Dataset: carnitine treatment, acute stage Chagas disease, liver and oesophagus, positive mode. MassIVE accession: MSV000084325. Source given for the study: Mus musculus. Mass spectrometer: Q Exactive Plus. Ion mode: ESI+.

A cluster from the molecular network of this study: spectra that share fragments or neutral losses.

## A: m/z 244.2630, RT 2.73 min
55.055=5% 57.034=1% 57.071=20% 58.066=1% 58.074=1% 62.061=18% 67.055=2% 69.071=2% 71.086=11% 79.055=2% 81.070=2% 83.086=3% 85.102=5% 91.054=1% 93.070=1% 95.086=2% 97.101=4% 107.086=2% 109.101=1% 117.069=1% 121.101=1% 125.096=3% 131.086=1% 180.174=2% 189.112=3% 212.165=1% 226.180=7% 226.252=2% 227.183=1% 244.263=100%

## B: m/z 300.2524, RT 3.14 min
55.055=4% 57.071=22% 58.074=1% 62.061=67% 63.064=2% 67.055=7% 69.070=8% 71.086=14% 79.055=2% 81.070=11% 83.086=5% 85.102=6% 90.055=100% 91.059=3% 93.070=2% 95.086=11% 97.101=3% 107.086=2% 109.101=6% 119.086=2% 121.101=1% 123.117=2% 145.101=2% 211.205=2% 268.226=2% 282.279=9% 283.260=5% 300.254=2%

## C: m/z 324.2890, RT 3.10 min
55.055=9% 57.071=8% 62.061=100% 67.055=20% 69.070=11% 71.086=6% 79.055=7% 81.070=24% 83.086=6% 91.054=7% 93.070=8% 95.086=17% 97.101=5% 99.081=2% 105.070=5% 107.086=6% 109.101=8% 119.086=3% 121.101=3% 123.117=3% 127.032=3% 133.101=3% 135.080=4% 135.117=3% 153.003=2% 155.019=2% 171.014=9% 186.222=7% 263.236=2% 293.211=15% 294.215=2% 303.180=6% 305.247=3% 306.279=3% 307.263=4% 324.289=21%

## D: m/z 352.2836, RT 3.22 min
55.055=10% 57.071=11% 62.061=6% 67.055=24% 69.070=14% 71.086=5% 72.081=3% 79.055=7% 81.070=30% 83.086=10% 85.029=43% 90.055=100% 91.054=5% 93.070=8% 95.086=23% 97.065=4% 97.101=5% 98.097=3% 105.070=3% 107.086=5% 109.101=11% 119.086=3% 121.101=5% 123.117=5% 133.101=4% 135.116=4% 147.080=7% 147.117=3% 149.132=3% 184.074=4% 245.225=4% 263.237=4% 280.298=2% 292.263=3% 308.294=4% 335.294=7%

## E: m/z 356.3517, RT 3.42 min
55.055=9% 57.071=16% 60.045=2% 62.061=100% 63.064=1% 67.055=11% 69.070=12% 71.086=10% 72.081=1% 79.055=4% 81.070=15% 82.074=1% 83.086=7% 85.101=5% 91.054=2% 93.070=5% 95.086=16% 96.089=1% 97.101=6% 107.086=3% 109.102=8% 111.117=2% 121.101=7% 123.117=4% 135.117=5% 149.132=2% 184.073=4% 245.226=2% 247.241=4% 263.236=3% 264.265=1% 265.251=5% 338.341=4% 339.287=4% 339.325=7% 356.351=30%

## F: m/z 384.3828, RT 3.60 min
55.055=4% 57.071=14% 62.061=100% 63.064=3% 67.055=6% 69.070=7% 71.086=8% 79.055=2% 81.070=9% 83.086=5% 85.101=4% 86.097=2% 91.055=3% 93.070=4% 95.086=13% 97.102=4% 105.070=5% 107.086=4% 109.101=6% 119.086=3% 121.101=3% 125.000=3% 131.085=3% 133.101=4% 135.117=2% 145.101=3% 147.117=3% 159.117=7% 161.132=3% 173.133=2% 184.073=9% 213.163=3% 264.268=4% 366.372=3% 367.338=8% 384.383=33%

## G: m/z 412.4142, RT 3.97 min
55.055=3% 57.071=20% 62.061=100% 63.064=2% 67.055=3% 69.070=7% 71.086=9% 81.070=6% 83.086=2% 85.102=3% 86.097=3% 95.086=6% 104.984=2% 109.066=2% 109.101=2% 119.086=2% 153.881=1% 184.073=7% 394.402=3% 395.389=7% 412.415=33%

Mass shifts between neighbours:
E - C: 32.063 (+C2H8)
D - C: 27.995 (+CO)
G - E: 56.062 (+C4H8)
F - E: 28.031 (+C2H4)
E - A: 112.089 (+C7H12O)
D - B: 52.031 (+C4H4)

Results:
C: Lipid NAE 18:2 (C20H37NO2, [M+H]+); chains and positions are not fixed.
E: NAE 20:0, C22H45NO2, [M+H]+; N-acylethanolamine by its class-specific fragments.
D: FA 18:2 amide of alanine, C21H37NO3, [M+H]+ (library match). Double-bond position and branching are not determined.
G: N-acylethanolamine; NAE 24:0; C26H53NO2; [M+H]+.
F: Level 3: NAE 22:0 | C24H49NO2 | [M+H]+. Branching and the place of the chain on the backbone are not determined.
A: The ion is C15H34NO+.
B: Likely formula C17H33NO3 ([M+H]+, ion C17H34NO3+).
